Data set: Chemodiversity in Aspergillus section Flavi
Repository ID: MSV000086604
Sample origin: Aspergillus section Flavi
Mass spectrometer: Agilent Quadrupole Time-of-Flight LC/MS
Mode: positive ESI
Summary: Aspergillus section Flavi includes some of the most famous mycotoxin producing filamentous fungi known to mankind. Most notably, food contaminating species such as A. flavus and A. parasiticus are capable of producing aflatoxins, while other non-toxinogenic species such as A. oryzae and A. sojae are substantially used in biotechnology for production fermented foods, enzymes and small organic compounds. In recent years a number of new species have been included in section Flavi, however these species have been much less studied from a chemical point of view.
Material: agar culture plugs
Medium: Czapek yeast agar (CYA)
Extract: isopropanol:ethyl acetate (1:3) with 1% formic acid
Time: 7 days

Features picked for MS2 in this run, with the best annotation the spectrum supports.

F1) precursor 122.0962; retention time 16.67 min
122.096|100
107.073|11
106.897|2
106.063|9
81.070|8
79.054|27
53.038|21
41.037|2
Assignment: Composition C8H12N+; not identified further. Class: Pyridines and derivatives.
Assigned peaks: m/z 41.037 C3H5+ (loss of C5H7N); m/z 53.038 C4H5+ (loss of C4H7N); m/z 79.054 C6H7+ (loss of C2H5N); m/z 81.070 C6H9+ (loss of C2H3N); m/z 107.073 C7H9N+•; m/z 122.096 C8H12N+ precursor

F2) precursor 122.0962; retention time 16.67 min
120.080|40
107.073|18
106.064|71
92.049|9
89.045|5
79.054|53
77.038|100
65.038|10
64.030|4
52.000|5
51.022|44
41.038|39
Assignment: Likely formula C8H11N ([M+H]+, ion C8H12N+). Class: Pyridines and derivatives.
Assigned peaks: m/z 41.038 C3H5+ (loss of C5H7N); m/z 51.022 C4H3+ (loss of C4H9N); m/z 65.038 C5H5+ (loss of C3H7N); m/z 77.038 C6H5+ (loss of C2H7N); m/z 79.054 C6H7+ (loss of C2H5N); m/z 92.049 C6H6N+ (loss of C2H6); m/z 106.064 C7H8N+ (loss of CH4); m/z 107.073 C7H9N+•
Ranked candidates for C8H11N [M+H]+: 2,4,6-Trimethylpyridine, Cc1cc(C)nc(C)c1 28%; 2,3,6-trimethylpyridine, Cc1ccc(C)c(C)n1 6%; 2,3,5-Trimethylpyridine, Cc1cnc(C)c(C)c1 4%; something else 62%

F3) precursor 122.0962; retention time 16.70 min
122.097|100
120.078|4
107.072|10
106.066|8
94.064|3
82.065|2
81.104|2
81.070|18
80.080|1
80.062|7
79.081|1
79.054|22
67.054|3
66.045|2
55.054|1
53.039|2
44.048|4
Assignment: Composition C8H12N+; not identified further. Class: Pyridines and derivatives.
Assigned peaks: m/z 53.039 C4H5+ (loss of C4H7N); m/z 55.054 C4H7+ (loss of C4H5N); m/z 67.054 C5H7+ (loss of C3H5N); m/z 79.054 C6H7+ (loss of C2H5N); m/z 81.070 C6H9+ (loss of C2H3N); m/z 82.065 C5H8N+ (loss of C3H4); m/z 94.064 C6H8N+ (loss of C2H4); m/z 106.066 C7H8N+ (loss of CH4); m/z 107.072 C7H9N+•; m/z 122.097 C8H12N+ precursor

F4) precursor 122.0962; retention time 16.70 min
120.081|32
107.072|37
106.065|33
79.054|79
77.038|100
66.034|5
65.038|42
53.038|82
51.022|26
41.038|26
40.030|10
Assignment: Composition C8H12N+; not identified further. Class: Pyridines and derivatives.
Assigned peaks: m/z 41.038 C3H5+ (loss of C5H7N); m/z 51.022 C4H3+ (loss of C4H9N); m/z 53.038 C4H5+ (loss of C4H7N); m/z 65.038 C5H5+ (loss of C3H7N); m/z 66.034 C4H4N+ (loss of C4H8); m/z 77.038 C6H5+ (loss of C2H7N); m/z 79.054 C6H7+ (loss of C2H5N); m/z 106.065 C7H8N+ (loss of CH4); m/z 107.072 C7H9N+•

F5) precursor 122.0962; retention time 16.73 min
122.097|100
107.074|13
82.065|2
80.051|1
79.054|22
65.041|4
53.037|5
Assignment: Likely formula C8H11N ([M+H]+, ion C8H12N+). Class: Pyridines and derivatives.
Assigned peaks: m/z 79.054 C6H7+ (loss of C2H5N); m/z 82.065 C5H8N+ (loss of C3H4); m/z 107.074 C7H9N+•; m/z 122.097 C8H12N+ precursor
Ranked candidates for C8H11N [M+H]+: 2,4,6-Trimethylpyridine, Cc1cc(C)nc(C)c1 48%; 2,3,6-trimethylpyridine, Cc1ccc(C)c(C)n1 6%; something else 46%

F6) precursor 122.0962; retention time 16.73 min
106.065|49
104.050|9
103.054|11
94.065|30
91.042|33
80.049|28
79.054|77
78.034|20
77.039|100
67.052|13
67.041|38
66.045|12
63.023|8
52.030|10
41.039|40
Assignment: Likely formula C8H11N ([M+H]+, ion C8H12N+). Class: Pyridines and derivatives.
Assigned peaks: m/z 41.039 C3H5+ (loss of C5H7N); m/z 63.023 C5H3+ (loss of C3H9N); m/z 77.039 C6H5+ (loss of C2H7N); m/z 78.034 C5H4N+ (loss of C3H8); m/z 79.054 C6H7+ (loss of C2H5N); m/z 80.049 C5H6N+ (loss of C3H6); m/z 94.065 C6H8N+ (loss of C2H4); m/z 106.065 C7H8N+ (loss of CH4)
Ranked candidates for C8H11N [M+H]+: 2,4,6-Trimethylpyridine, Cc1cc(C)nc(C)c1 28%; 2,3,6-trimethylpyridine, Cc1ccc(C)c(C)n1 6%; 2,3,5-Trimethylpyridine, Cc1cnc(C)c(C)c1 4%; something else 62%

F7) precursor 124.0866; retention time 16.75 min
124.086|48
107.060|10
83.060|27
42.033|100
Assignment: Likely formula C6H9N3 ([M+H]+, ion C6H10N3+).
Assigned peaks: m/z 42.033 C2H4N+ (loss of C4H6N2); m/z 83.060 C4H7N2+ (loss of C2H3N); m/z 107.060 C6H7N2+ (loss of NH3); m/z 124.086 C6H10N3+ precursor
Ranked candidates for C6H9N3 [M+H]+: 2,4,6-trimethyl-1,3,5-triazine, Cc1nc(C)nc(C)n1 15%; Cyanomethine, Cc1cc(N)nc(C)n1 9%; 2,5-dimethylpyrimidin-4-amine, Cc1ncc(C)c(N)n1 3%; something else 73%

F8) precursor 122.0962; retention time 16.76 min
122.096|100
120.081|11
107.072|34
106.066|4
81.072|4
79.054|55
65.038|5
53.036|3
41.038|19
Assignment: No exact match. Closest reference: 3-methylpyridine, Cc1cccnc1 ([M+H]+ 94.0651), shifted by +28.0313 (+C2H4). Likely C8H11N, observed as [M+H]+. The link is tentative.
Assigned peaks: m/z 41.038 C3H5+ (loss of C5H7N); m/z 65.038 C5H5+ (loss of C3H7N); m/z 79.054 C6H7+ (loss of C2H5N); m/z 106.066 C7H8N+ (loss of CH4); m/z 107.072 C7H9N+•; m/z 122.096 C8H12N+ precursor

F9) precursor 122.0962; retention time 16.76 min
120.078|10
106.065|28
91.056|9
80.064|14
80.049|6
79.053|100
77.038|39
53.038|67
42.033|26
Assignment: Composition C8H12N+; not identified further. Class: Pyridines and derivatives.
Assigned peaks: m/z 42.033 C2H4N+ (loss of C6H8); m/z 53.038 C4H5+ (loss of C4H7N); m/z 77.038 C6H5+ (loss of C2H7N); m/z 79.053 C6H7+ (loss of C2H5N); m/z 80.049 C5H6N+ (loss of C3H6); m/z 106.065 C7H8N+ (loss of CH4)

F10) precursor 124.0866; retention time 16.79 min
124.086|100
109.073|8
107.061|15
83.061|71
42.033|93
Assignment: Composition C6H10N3+; not identified further.
Assigned peaks: m/z 42.033 C2H4N+ (loss of C4H6N2); m/z 83.061 C4H7N2+ (loss of C2H3N); m/z 107.061 C6H7N2+ (loss of NH3); m/z 124.086 C6H10N3+ precursor

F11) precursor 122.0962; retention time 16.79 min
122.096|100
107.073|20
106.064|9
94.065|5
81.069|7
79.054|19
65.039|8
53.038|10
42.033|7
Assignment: Composition C8H12N+; not identified further. Class: Pyridines and derivatives.
Assigned peaks: m/z 42.033 C2H4N+ (loss of C6H8); m/z 53.038 C4H5+ (loss of C4H7N); m/z 65.039 C5H5+ (loss of C3H7N); m/z 79.054 C6H7+ (loss of C2H5N); m/z 81.069 C6H9+ (loss of C2H3N); m/z 94.065 C6H8N+ (loss of C2H4); m/z 106.064 C7H8N+ (loss of CH4); m/z 107.073 C7H9N+•; m/z 122.096 C8H12N+ precursor

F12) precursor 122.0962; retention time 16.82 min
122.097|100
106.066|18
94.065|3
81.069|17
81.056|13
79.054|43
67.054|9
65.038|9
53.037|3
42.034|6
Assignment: Composition C8H12N+; not identified further. Class: Pyridines and derivatives.
Assigned peaks: m/z 42.034 C2H4N+ (loss of C6H8); m/z 65.038 C5H5+ (loss of C3H7N); m/z 67.054 C5H7+ (loss of C3H5N); m/z 79.054 C6H7+ (loss of C2H5N); m/z 81.069 C6H9+ (loss of C2H3N); m/z 94.065 C6H8N+ (loss of C2H4); m/z 122.097 C8H12N+ precursor
